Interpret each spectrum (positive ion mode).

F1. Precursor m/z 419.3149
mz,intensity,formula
57.0692,29,C4H9+
58.0727,20,
65.0394,29,C5H5+
71.0868,16,
93.0331,3,C6H5O+
121.0293,38,
149.0228,100,C8H5O3+
Annotation: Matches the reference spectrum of Diisononyl phthalate. Formula C26H42O4, ion [M+H]+, structure c1(C(=O)OCCCCCCC(C)C)ccccc1C(=O)OCCCCCCC(C)C. Isomers are not excluded. (Benzene and substituted derivatives). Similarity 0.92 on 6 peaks. RT = 12.9 min

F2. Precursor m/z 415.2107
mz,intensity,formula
79.0520,50,
91.0545,17,C7H7+
93.0683,64,
104.0619,53,C8H8+•
115.0547,38,C9H7+
117.0672,30,
119.0854,100,C9H11+
119.1077,6,
188.1401,18,
280.2044,23,
385.3641,30,
Annotation: Ion formula C24H31O6+; adduct and structure open. Estimated probability 0.95. RT = 12.9 min.
Candidates, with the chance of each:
0.20 Schizandrin, COc1cc2c(c(OC)c1OC)-c1c(cc(OC)c(OC)c1OC)CC(C)(O)C(C)C2 as [M+H-H2O]+
0.05 CCc1ccc(C2OC3COC(c4ccc(CC)cc4)OC3C(C(O)CO)O2)cc1 as [M+H]+
0.75 other

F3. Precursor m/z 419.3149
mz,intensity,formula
57.0695,61,C4H9+
71.0861,6,C5H11+
72.0887,7,
73.0632,4,
85.1034,4,
121.0275,3,C7H5O2+
149.0226,100,C8H5O3+
150.0231,4,
Annotation: [M+H]+, C26H42O4, C(CCCCOC(=O)c1ccccc1C(=O)OCCCCCCC(C)C)CC(C)C, Diisononyl phthalate [level 2] A positional isomer or stereoisomer could give the same spectrum. Compound class: Benzene and substituted derivatives. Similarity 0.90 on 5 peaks. RT = 13.0 min

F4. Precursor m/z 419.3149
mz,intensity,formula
57.0697,100,C4H9+
65.0391,10,C5H5+
93.0315,15,
95.0845,17,
119.0837,14,
121.0281,46,C7H5O2+
122.0307,22,
149.0236,38,C8H5O3+
150.0263,9,
226.9082,3,
Annotation: Level 3: C26H42O4 | [M+H]+ | Diisononyl phthalate or isomer | CC(C)CCCCCCOC(=O)c1ccccc1C(=O)OCCCCCCC(C)C. (Benzenoids / Benzene and substituted derivatives). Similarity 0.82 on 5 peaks. RT = 13.0 min

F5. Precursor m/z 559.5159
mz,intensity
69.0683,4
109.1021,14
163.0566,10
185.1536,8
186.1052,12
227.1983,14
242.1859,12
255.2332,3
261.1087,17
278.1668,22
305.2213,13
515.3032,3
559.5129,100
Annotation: Unknown. RT = 13.0 min

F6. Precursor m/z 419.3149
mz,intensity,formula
57.0706,81,C4H9+
71.0844,43,
71.9654,3,
85.1002,10,C6H13+
121.0270,72,
149.0232,100,C8H5O3+
185.1345,4,
365.2694,9,
391.3120,23,
Annotation: Diisononyl phthalate, C26H42O4, [M+H]+, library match (level 2). SMILES CC(C)CCCCCCOC(=O)c1ccccc1C(=O)OCCCCCCC(C)C Isomers are not excluded. (Benzene and substituted derivatives). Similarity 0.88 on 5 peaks. RT = 13.0 min

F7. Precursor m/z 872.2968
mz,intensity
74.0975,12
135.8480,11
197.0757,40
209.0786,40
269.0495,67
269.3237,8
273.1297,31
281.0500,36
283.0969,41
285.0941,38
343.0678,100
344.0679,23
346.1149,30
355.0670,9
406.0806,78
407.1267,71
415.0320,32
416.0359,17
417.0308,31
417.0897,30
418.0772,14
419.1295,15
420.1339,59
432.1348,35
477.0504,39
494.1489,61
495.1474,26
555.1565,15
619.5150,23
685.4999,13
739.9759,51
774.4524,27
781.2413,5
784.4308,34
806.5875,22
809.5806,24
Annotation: No confident match or formula. RT = 13.1 min

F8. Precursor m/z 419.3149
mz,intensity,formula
57.0707,45,C4H9+
71.0860,28,C5H11+
85.1006,31,C6H13+
121.0272,22,
149.0214,100,
150.0275,6,
370.1805,4,
Annotation: Level 2: Diisononyl phthalate | C26H42O4 | [M+H]+ | CC(C)CCCCCCOC(=O)c1ccccc1C(=O)OCCCCCCC(C)C Alternative with the same formula: Maxacalcitol (C=C1C(=CC=C2CCCC3(C)C2CCC3C(C)OCCC(C)(C)O)CC(O)CC1O). Compound class: Benzene and substituted derivatives. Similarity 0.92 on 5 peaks. RT = 13.2 min

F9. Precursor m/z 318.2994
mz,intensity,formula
146.0993,7,
150.1126,8,C6H16NO3+
215.1769,17,
256.2630,62,C16H34NO+
257.2693,17,
318.3004,100,C18H40NO3+ precursor
Annotation: Ion formula C18H40NO3+; adduct and structure open. Estimated probability 0.95. RT = 13.3 min

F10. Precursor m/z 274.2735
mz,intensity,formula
57.0697,100,C4H9+
70.0651,68,C4H8N+
107.0596,26,
207.1010,39,
261.1260,14,
Annotation: Ion formula C16H36NO2+; adduct and structure open. Class: Fatty Acyls. Estimated probability 1.00. RT = 13.4 min.
Candidates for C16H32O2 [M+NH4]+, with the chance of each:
0.30 Ethyl myristate, CCCCCCCCCCCCCC(=O)OCC
0.15 Butyl laurate, CCCCCCCCCCCC(=O)OCCCC
0.11 Octyl octanoate, CCCCCCCCOC(=O)CCCCCCC
0.08 Hexyl decanoate, CCCCCCCCCC(=O)OCCCCCC
0.36 other

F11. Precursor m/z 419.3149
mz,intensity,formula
57.0699,6,C4H9+
71.0863,39,C5H11+
85.1024,4,
119.0848,9,
121.0273,12,
149.0225,100,C8H5O3+
185.9774,5,
Annotation: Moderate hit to Diisononyl phthalate, c1(C(=O)OCCCCCCC(C)C)ccccc1C(=O)OCCCCCCC(C)C; C26H42O4 as [M+H]+. The formula is firmer than the structure. Ambiguous: Maxacalcitol (C=C1C(=CC=C2CCCC3(C)C2CCC3C(C)OCCC(C)(C)O)CC(O)CC1O) fits too. Belongs to Benzenoids > Benzene and substituted derivatives. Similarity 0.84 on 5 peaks. RT = 13.4 min

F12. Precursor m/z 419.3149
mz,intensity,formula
55.0531,12,
57.0696,100,C4H9+
65.0390,6,C5H5+
71.0838,12,
85.1002,6,
87.0442,3,
93.0332,51,C6H5O+
121.0285,50,C7H5O2+
149.0235,19,C8H5O3+
150.0255,5,
239.1668,10,
322.2524,22,
Annotation: Level 3: C26H42O4 | [M+H]+ | Diisononyl phthalate or isomer | CC(C)CCCCCCOC(=O)c1ccccc1C(=O)OCCCCCCC(C)C. Compound class: Benzene and substituted derivatives. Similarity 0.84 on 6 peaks. RT = 13.5 min

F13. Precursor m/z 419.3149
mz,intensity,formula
57.0704,70,C4H9+
65.0378,7,C5H5+
70.0649,3,
71.0858,48,C5H11+
85.0987,15,
149.0236,100,C8H5O3+
150.0275,13,
189.0507,21,
Annotation: [M+H]+ of Diisononyl phthalate (C26H42O4); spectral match. CC(C)CCCCCCOC(=O)c1ccccc1C(=O)OCCCCCCC(C)C Could also be Maxacalcitol (C=C1C(=CC=C2CCCC3(C)C2CCC3C(C)OCCC(C)(C)O)CC(O)CC1O). Compound class: Benzenoids > Benzene and substituted derivatives. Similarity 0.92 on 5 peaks. RT = 13.7 min

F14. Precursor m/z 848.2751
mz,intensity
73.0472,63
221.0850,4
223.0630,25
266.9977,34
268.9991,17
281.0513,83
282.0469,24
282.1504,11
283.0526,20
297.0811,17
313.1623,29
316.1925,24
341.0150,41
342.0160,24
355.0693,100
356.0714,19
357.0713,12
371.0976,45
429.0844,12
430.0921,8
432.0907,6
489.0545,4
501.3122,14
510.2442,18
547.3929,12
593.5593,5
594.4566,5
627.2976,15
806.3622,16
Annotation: Not annotated. RT = 13.8 min

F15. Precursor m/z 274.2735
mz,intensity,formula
57.0687,18,
70.0651,65,C4H8N+
102.0903,29,C5H12NO+
212.2367,43,C14H30N+
217.1948,13,
256.2614,20,
257.2662,24,
274.2731,100,C16H36NO2+ precursor
Annotation: C16H36NO2+; most likely C16H35NO2 as [M+H]+. No structure assigned. Estimated probability 0.96. RT = 13.8 min.
Candidates, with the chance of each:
0.47 Lauryldiethanolamine, CCCCCCCCCCCCN(CCO)CCO as [M+H]+
0.07 Ethyl myristate, CCCCCCCCCCCCCC(=O)OCC as [M+NH4]+
0.46 other

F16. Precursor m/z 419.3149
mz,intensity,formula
57.0690,29,C4H9+
65.0379,9,C5H5+
69.0451,10,
71.0854,28,C5H11+
73.0283,10,
85.1005,13,C6H13+
121.0276,12,C7H5O2+
149.0224,100,C8H5O3+
150.0317,3,
Annotation: Diisononyl phthalate, C26H42O4, [M+H]+, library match (level 2). SMILES CC(C)CCCCCCOC(=O)c1ccccc1C(=O)OCCCCCCC(C)C Alternative with the same formula: Maxacalcitol (C=C1C(=CC=C2CCCC3(C)C2CCC3C(C)OCCC(C)(C)O)CC(O)CC1O). (Benzene and substituted derivatives). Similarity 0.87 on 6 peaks. RT = 13.8 min

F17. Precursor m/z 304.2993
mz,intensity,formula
56.0581,33,
58.0653,100,C3H8N+
59.0689,43,
84.0784,37,
91.0538,89,C7H7+
106.0671,44,
107.0511,21,
197.1183,8,
Annotation: Ion formula C21H38N+; adduct and structure open. Class: Benzene and substituted derivatives. Estimated probability 0.97. RT = 13.8 min

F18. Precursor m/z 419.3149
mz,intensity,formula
57.0713,58,
58.0728,28,
65.0391,71,C5H5+
66.0405,6,
93.0331,20,C6H5O+
121.0273,46,
149.0222,100,
150.0234,35,
235.1326,12,
Annotation: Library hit: Diisononyl phthalate; C26H42O4; [M+H]+; CC(C)CCCCCCOC(=O)c1ccccc1C(=O)OCCCCCCC(C)C. A positional isomer or stereoisomer could give the same spectrum. Class: Benzenoids / Benzene and substituted derivatives. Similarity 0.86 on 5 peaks. RT = 13.9 min

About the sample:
Mass spectrometer: 6545 Q-TOF LC/MS
Run type: blank
Method: Agilent 6545 Q-TOF LC/MS
Dataset: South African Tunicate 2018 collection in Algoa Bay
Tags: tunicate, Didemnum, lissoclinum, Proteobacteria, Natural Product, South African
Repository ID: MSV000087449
